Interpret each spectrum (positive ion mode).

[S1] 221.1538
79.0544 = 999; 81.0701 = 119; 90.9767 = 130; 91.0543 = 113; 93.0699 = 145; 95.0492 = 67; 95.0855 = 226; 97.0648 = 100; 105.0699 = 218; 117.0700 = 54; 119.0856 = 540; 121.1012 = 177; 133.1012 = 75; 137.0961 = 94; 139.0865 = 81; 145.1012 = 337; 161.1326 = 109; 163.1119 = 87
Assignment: Ion C14H21O2+, likely [M+H]+ of C14H20O2; structure open. RT 4.2 min.
Annotated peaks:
  m/z 163.1119 C11H15O+ loss of C3H6O
  m/z 161.1326 C12H17+ loss of C2H4O2
  m/z 145.1012 C11H13+ loss of C3H8O2
  m/z 137.0961 C9H13O+ loss of C5H8O
  m/z 133.1012 C10H13+ loss of C4H8O2
  m/z 121.1012 C9H13+ loss of C5H8O2
  m/z 119.0856 C9H11+ loss of C5H10O2
  m/z 117.0700 C9H9+ loss of C5H12O2
  m/z 105.0699 C8H9+ loss of C6H12O2
  m/z 97.0648 C6H9O+ loss of C8H12O
  m/z 95.0855 C7H11+ loss of C7H10O2
  m/z 95.0492 C6H7O+ loss of C8H14O
  m/z 93.0699 C7H9+ loss of C7H12O2
  m/z 91.0543 C7H7+ loss of C7H14O2
  m/z 81.0701 C6H9+ loss of C8H12O2
  m/z 79.0544 C6H7+ loss of C8H14O2

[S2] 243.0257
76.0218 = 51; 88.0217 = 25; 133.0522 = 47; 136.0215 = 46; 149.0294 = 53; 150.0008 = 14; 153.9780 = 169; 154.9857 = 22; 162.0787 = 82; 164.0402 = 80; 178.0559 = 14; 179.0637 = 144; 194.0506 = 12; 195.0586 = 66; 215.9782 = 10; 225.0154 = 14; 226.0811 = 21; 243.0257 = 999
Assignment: Ion C9H11N2O2S2+, likely [M+H]+ of C9H10N2O2S2; structure open. RT 4.5 min.
Annotated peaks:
  m/z 243.0257 C9H11N2O2S2+ (precursor)
  m/z 225.0154 C9H9N2OS2+ loss of H2O
  m/z 195.0586 C9H11N2OS+ loss of OS
  m/z 179.0637 C9H11N2S+ loss of O2S
  m/z 164.0402 C8H8N2S+•
  m/z 162.0787 C9H10N2O+•
  m/z 154.9857 C6H5NS2+•
  m/z 153.9780 C6H4NS2+ loss of C3H7NO2
  m/z 150.0008 C7H4NOS+ loss of C2H7NOS
  m/z 149.0294 C8H7NS+•
  m/z 136.0215 C7H6NS+ loss of C2H5NO2S
  m/z 133.0522 C8H7NO+•
  m/z 88.0217 C3H6NS+ loss of C6H5NO2S
  m/z 76.0218 C2H6NS+ loss of C7H5NO2S

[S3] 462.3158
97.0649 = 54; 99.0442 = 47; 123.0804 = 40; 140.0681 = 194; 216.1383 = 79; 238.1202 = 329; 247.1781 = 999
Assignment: No annotation. RT 4.2 min.

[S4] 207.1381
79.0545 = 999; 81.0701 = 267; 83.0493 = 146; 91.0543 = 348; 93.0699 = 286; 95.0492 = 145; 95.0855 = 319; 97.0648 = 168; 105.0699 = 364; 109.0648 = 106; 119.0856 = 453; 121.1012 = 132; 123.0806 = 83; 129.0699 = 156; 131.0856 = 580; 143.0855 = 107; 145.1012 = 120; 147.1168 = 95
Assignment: Composition C13H19O2+; not identified further. RT 4.1 min.
Annotated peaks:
  m/z 147.1168 C11H15+ loss of C2H4O2
  m/z 145.1012 C11H13+ loss of C2H6O2
  m/z 143.0855 C11H11+ loss of C2H8O2
  m/z 131.0856 C10H11+ loss of C3H8O2
  m/z 129.0699 C10H9+ loss of C3H10O2
  m/z 123.0806 C8H11O+ loss of C5H8O
  m/z 121.1012 C9H13+ loss of C4H6O2
  m/z 119.0856 C9H11+ loss of C4H8O2
  m/z 109.0648 C7H9O+ loss of C6H10O
  m/z 105.0699 C8H9+ loss of C5H10O2
  m/z 97.0648 C6H9O+ loss of C7H10O
  m/z 95.0855 C7H11+ loss of C6H8O2
  m/z 95.0492 C6H7O+ loss of C7H12O
  m/z 93.0699 C7H9+ loss of C6H10O2
  m/z 91.0543 C7H7+ loss of C6H12O2
  m/z 83.0493 C5H7O+ loss of C8H12O
  m/z 81.0701 C6H9+ loss of C7H10O2
  m/z 79.0545 C6H7+ loss of C7H12O2

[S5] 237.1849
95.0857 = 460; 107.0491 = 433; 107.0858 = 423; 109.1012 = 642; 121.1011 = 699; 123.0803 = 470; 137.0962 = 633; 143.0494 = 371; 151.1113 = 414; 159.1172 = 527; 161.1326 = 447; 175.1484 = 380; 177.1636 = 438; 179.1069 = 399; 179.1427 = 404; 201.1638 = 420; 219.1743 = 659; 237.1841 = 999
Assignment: Composition C15H25O2+; not identified further. RT 4.5 min.
Annotated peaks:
  m/z 237.1841 C15H25O2+ (precursor)
  m/z 219.1743 C15H23O+ loss of H2O
  m/z 201.1638 C15H21+ loss of 2 H2O
  m/z 179.1427 C12H19O+ loss of C3H6O
  m/z 179.1069 C11H15O2+ loss of C4H10
  m/z 177.1636 C13H21+ loss of C2H4O2
  m/z 175.1484 C13H19+ loss of C2H6O2
  m/z 161.1326 C12H17+ loss of C3H8O2
  m/z 159.1172 C12H15+ loss of C3H10O2
  m/z 151.1113 C10H15O+ loss of C5H10O
  m/z 137.0962 C9H13O+ loss of C6H12O
  m/z 123.0803 C8H11O+ loss of C7H14O
  m/z 121.1011 C9H13+ loss of C6H12O2
  m/z 109.1012 C8H13+ loss of C7H12O2
  m/z 107.0858 C8H11+ loss of C7H14O2
  m/z 107.0491 C7H7O+ loss of C8H18O
  m/z 95.0857 C7H11+ loss of C8H14O2

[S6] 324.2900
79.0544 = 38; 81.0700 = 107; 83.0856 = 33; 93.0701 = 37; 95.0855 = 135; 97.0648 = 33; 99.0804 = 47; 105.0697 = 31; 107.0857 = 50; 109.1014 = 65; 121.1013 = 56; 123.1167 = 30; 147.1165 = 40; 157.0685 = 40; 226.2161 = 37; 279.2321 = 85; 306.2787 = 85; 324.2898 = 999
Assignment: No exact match. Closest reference: FA 20:3 ([M+H]+ 307.2632), shifted by +17.0265 (+H3N). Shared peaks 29, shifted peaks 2. That gives C20H38NO2+. The scaffold is a hypothesis. RT 4.5 min.
Annotated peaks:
  m/z 324.2898 C20H38NO2+ (precursor)
  m/z 306.2787 C20H36NO+ loss of H2O
  m/z 147.1165 C11H15+ loss of C9H23NO2
  m/z 123.1167 C9H15+
  m/z 121.1013 C9H13+
  m/z 109.1014 C8H13+
  m/z 107.0857 C8H11+
  m/z 105.0697 C8H9+
  m/z 99.0804 C6H11O+
  m/z 97.0648 C6H9O+
  m/z 95.0855 C7H11+
  m/z 93.0701 C7H9+
  m/z 83.0856 C6H11+
  m/z 81.0700 C6H9+
  m/z 79.0544 C6H7+

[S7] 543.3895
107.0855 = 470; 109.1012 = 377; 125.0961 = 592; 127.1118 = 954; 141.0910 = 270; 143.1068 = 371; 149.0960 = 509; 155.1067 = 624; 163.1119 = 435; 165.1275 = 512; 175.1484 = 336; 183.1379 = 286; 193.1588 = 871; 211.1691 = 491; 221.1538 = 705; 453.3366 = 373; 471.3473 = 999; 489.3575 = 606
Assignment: Ion C30H55O8+, likely [M+H]+ of C30H54O8; structure open. RT 4.5 min.
Annotated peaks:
  m/z 489.3575 C30H49O5+ loss of 3 H2O
  m/z 471.3473 C30H47O4+ loss of H8O4
  m/z 453.3366 C30H45O3+ loss of H10O5
  m/z 221.1538 C14H21O2+
  m/z 211.1691 C13H23O2+
  m/z 193.1588 C13H21O+
  m/z 183.1379 C11H19O2+
  m/z 175.1484 C13H19+
  m/z 165.1275 C11H17O+
  m/z 163.1119 C11H15O+
  m/z 155.1067 C9H15O2+
  m/z 149.0960 C10H13O+
  m/z 143.1068 C8H15O2+
  m/z 141.0910 C8H13O2+
  m/z 127.1118 C8H15O+
  m/z 125.0961 C8H13O+
  m/z 109.1012 C8H13+
  m/z 107.0855 C8H11+

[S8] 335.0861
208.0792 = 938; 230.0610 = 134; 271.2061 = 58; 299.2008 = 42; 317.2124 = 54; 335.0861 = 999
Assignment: Unknown. RT 4.6 min.

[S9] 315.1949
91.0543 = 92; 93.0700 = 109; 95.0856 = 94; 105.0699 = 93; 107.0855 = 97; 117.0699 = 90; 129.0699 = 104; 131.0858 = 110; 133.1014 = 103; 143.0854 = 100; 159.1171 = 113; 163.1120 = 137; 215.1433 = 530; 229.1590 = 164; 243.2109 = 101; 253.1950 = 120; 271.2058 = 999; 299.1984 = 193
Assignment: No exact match. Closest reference: 7-hydroxy-1,4a-dimethyl-9-oxo-7-propan-2-yl-2,3,4,4b,5,6,10,10a-octahydrophenanthrene-1-carboxylic acid, CC(C)C1(O)C=C2C(=O)CC3C(C)(C(=O)O)CCCC3(C)C2CC1 ([M+H-H2O]+ 317.2111), shifted by -2.0157 (-H2). 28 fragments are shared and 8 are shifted. That gives C20H27O3+. Treat the relationship as a lead only. RT 4.3 min.
Annotated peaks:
  m/z 271.2058 C19H27O+ loss of CO2
  m/z 253.1950 C19H25+ loss of CH2O3
  m/z 243.2109 C18H27+ loss of C2O3
  m/z 215.1433 C15H19O+ loss of C5H8O2
  m/z 163.1120 C11H15O+ loss of C9H12O2
  m/z 159.1171 C12H15+ loss of C8H12O3
  m/z 143.0854 C11H11+ loss of C9H16O3
  m/z 133.1014 C10H13+ loss of C10H14O3
  m/z 131.0858 C10H11+ loss of C10H16O3
  m/z 129.0699 C10H9+ loss of C10H18O3
  m/z 117.0699 C9H9+ loss of C11H18O3
  m/z 107.0855 C8H11+
  m/z 105.0699 C8H9+
  m/z 95.0856 C7H11+
  m/z 93.0700 C7H9+
  m/z 91.0543 C7H7+

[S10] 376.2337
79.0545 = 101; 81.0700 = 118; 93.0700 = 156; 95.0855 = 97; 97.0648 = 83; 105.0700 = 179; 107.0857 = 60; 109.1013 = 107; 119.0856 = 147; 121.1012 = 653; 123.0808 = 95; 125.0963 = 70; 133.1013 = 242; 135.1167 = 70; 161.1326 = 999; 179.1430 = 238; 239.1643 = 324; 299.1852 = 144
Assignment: Ion C18H34NO7+, likely [M+NH4]+ of C18H30O7; structure open. RT 4.3 min.
Annotated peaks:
  m/z 299.1852 C16H27O5+ loss of C2H7NO2
  m/z 239.1643 C14H23O3+ loss of C4H11NO4
  m/z 179.1430 C12H19O+ loss of C6H15NO6
  m/z 161.1326 C12H17+
  m/z 135.1167 C10H15+
  m/z 133.1013 C10H13+
  m/z 125.0963 C8H13O+
  m/z 123.0808 C8H11O+
  m/z 121.1012 C9H13+
  m/z 119.0856 C9H11+
  m/z 109.1013 C8H13+
  m/z 107.0857 C8H11+
  m/z 105.0700 C8H9+
  m/z 97.0648 C6H9O+
  m/z 95.0855 C7H11+
  m/z 93.0700 C7H9+
  m/z 81.0700 C6H9+
  m/z 79.0545 C6H7+

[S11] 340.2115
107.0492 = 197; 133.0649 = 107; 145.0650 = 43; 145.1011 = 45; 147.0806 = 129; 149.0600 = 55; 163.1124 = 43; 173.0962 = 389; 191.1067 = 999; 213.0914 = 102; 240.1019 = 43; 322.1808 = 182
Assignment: Composition C18H30NO5+; not identified further. RT 4.3 min.
Annotated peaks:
  m/z 191.1067 C12H15O2+ loss of C6H15NO3
  m/z 173.0962 C12H13O+ loss of C6H17NO4
  m/z 163.1124 C11H15O+ loss of C7H15NO4
  m/z 149.0600 C9H9O2+ loss of C9H21NO3
  m/z 147.0806 C10H11O+ loss of C8H19NO4
  m/z 145.1011 C11H13+ loss of C7H17NO5
  m/z 145.0650 C10H9O+ loss of C8H21NO4
  m/z 133.0649 C9H9O+
  m/z 107.0492 C7H7O+

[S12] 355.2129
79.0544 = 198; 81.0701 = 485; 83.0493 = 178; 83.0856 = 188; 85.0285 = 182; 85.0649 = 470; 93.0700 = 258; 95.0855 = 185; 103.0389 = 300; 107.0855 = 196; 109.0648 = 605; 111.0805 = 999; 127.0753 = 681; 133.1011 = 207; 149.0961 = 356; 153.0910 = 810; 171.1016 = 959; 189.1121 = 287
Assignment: Ion C19H31O6+, likely [M+H]+ of C19H30O6; structure open. RT 4.2 min.
Annotated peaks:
  m/z 189.1121 C9H17O4+ loss of C10H14O2
  m/z 171.1016 C9H15O3+ loss of C10H16O3
  m/z 153.0910 C9H13O2+
  m/z 149.0961 C10H13O+
  m/z 133.1011 C10H13+
  m/z 127.0753 C7H11O2+
  m/z 111.0805 C7H11O+
  m/z 109.0648 C7H9O+
  m/z 107.0855 C8H11+
  m/z 103.0389 C4H7O3+
  m/z 95.0855 C7H11+
  m/z 93.0700 C7H9+
  m/z 85.0649 C5H9O+
  m/z 85.0285 C4H5O2+
  m/z 83.0856 C6H11+
  m/z 83.0493 C5H7O+
  m/z 81.0701 C6H9+
  m/z 79.0544 C6H7+

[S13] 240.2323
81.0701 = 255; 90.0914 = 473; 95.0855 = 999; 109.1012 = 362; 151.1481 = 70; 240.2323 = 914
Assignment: Composition C15H30NO+; not identified further. RT 4.1 min.
Annotated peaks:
  m/z 240.2323 C15H30NO+ (precursor)
  m/z 151.1481 C11H19+ loss of C4H11NO
  m/z 109.1012 C8H13+ loss of C7H17NO
  m/z 95.0855 C7H11+ loss of C8H19NO
  m/z 90.0914 C4H12NO+ loss of C11H18
  m/z 81.0701 C6H9+ loss of C9H21NO

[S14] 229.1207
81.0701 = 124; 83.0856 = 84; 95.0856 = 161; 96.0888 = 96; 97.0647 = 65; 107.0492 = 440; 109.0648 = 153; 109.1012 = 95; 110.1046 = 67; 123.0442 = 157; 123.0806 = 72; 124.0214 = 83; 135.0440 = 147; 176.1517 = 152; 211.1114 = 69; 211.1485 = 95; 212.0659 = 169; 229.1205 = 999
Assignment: Composition C13H18NaO2+; not identified further. This ion alone may not settle the call. RT 4.1 min.
Annotated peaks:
  m/z 229.1205 C13H18NaO2+ (precursor)
  m/z 135.0440 C8H7O2+ loss of C5H11Na
  m/z 123.0806 C8H11O+ loss of C5H7NaO
  m/z 123.0442 C7H7O2+ loss of C6H11Na
  m/z 109.1012 C8H13+ loss of C5H5NaO2
  m/z 109.0648 C7H9O+ loss of C6H9NaO
  m/z 107.0492 C7H7O+ loss of C6H11NaO
  m/z 97.0647 C6H9O+ loss of C7H9NaO
  m/z 95.0856 C7H11+ loss of C6H7NaO2
  m/z 83.0856 C6H11+ loss of C7H7NaO2
  m/z 81.0701 C6H9+ loss of C7H9NaO2

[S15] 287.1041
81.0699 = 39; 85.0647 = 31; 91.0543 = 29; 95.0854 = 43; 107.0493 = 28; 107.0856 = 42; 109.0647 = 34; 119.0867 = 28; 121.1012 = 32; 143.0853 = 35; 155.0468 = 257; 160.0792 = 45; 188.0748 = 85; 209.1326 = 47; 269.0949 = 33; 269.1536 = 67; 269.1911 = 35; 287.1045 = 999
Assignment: Composition C18H16NaO2+; not identified further. This ion alone may not settle the call. RT 4.5 min.
Annotated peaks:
  m/z 287.1045 C18H16NaO2+ (precursor)
  m/z 269.0949 C18H14NaO+ loss of H2O
  m/z 155.0468 C9H8NaO+ loss of C9H8O
  m/z 143.0853 C11H11+ loss of C7H5NaO2
  m/z 109.0647 C7H9O+ loss of C11H7NaO
  m/z 107.0856 C8H11+ loss of C10H5NaO2
  m/z 107.0493 C7H7O+ loss of C11H9NaO
  m/z 95.0854 C7H11+ loss of C11H5NaO2
  m/z 91.0543 C7H7+ loss of C11H9NaO2
  m/z 85.0647 C5H9O+
  m/z 81.0699 C6H9+

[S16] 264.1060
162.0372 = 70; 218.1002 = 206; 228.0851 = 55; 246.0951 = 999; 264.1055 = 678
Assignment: Ion C14H18NO2S+, likely [M+H]+ of C14H17NO2S; structure open. RT 4.3 min.
Annotated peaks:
  m/z 264.1055 C14H18NO2S+ (precursor)
  m/z 246.0951 C14H16NOS+ loss of H2O
  m/z 228.0851 C14H14NS+ loss of 2 H2O
  m/z 218.1002 C13H16NS+ loss of CH2O2
  m/z 162.0372 C9H8NS+ loss of C5H10O2
Ranked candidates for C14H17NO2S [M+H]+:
  7-(1,3-benzothiazol-2-yl)heptanoic acid, O=C(O)CCCCCCc1nc2ccccc2s1 (in silico) 0.22
  not listed 0.78

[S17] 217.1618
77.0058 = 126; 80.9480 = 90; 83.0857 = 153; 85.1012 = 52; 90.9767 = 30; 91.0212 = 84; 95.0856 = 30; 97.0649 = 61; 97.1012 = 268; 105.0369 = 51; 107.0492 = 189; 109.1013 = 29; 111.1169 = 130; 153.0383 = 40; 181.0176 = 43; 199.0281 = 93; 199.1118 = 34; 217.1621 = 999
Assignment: Ion C12H25OS+, likely [M+H]+ of C12H24OS; structure open. RT 4.1 min.
Annotated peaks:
  m/z 217.1621 C12H25OS+ (precursor)
  m/z 111.1169 C8H15+ loss of C4H10OS
  m/z 109.1013 C8H13+ loss of C4H12OS
  m/z 105.0369 C4H9OS+ loss of C8H16
  m/z 97.1012 C7H13+ loss of C5H12OS
  m/z 97.0649 C6H9O+ loss of C6H16S
  m/z 95.0856 C7H11+ loss of C5H14OS
  m/z 91.0212 C3H7OS+ loss of C9H18
  m/z 85.1012 C6H13+ loss of C6H12OS
  m/z 83.0857 C6H11+ loss of C6H14OS
  m/z 77.0058 C2H5OS+ loss of C10H20

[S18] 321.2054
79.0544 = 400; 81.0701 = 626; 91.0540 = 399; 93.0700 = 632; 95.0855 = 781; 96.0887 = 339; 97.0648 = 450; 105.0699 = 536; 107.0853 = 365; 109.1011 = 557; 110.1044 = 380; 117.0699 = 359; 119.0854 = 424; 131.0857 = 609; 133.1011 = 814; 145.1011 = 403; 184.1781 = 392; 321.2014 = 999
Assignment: Formula C19H28O4, ion [M+H]+. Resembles 3-HYDROXY-4-(SUCCIN-2-YL)-CARYOLANE delta-LACTONE (CC12CCC3C(CC3(C)C)C3(C1)OC(=O)CC(C(=O)O)C3CC2) but not peak for peak; possibly an isomer. RT 4.5 min.
Annotated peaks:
  m/z 145.1011 C11H13+ loss of C8H16O4
  m/z 133.1011 C10H13+ loss of C9H16O4
  m/z 131.0857 C10H11+ loss of C9H18O4
  m/z 119.0854 C9H11+
  m/z 117.0699 C9H9+
  m/z 109.1011 C8H13+
  m/z 107.0853 C8H11+
  m/z 105.0699 C8H9+
  m/z 95.0855 C7H11+
  m/z 93.0700 C7H9+
  m/z 91.0540 C7H7+
  m/z 81.0701 C6H9+
  m/z 79.0544 C6H7+

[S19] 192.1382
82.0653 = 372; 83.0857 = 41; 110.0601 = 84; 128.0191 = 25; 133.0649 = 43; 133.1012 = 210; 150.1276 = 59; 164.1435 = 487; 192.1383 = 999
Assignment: Ion C12H18NO+, likely [M+H]+ of C12H17NO; structure open. RT 4.3 min.
Annotated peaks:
  m/z 192.1383 C12H18NO+ (precursor)
  m/z 164.1435 C11H18N+ loss of CO
  m/z 150.1276 C10H16N+ loss of C2H2O
  m/z 133.1012 C10H13+ loss of C2H5NO
  m/z 133.0649 C9H9O+ loss of C3H9N
  m/z 110.0601 C6H8NO+ loss of C6H10
  m/z 83.0857 C6H11+ loss of C6H7NO
  m/z 82.0653 C5H8N+ loss of C7H10O
Ranked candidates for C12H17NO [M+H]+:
  5-cyclohexyl-1-methylpyrrole-2-carbaldehyde, Cn1c(C=O)ccc1C1CCCCC1 0.45
  5-cyclohexyl-1-methylpyrrole-3-carbaldehyde, Cn1cc(C=O)cc1C1CCCCC1 0.11
  not listed 0.44

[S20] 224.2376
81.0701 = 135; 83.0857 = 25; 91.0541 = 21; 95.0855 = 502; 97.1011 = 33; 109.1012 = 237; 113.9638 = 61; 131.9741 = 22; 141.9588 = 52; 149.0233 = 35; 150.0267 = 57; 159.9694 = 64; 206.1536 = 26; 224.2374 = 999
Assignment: Composition C15H30N+; not identified further. RT 4.0 min.
Annotated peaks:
  m/z 224.2374 C15H30N+ (precursor)
  m/z 109.1012 C8H13+ loss of C7H17N
  m/z 97.1011 C7H13+ loss of C8H17N
  m/z 95.0855 C7H11+ loss of C8H19N
  m/z 83.0857 C6H11+ loss of C9H19N
  m/z 81.0701 C6H9+ loss of C9H21N

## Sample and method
Organism or sample type: Marinobacter
Mass spectrometer: Q Exactive
Study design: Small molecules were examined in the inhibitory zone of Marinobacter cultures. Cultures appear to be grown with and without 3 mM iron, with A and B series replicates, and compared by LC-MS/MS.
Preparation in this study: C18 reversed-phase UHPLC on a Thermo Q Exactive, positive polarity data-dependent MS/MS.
Title: Bacterial inhibitory zone exp 20190118
Tags: bacteria
Repository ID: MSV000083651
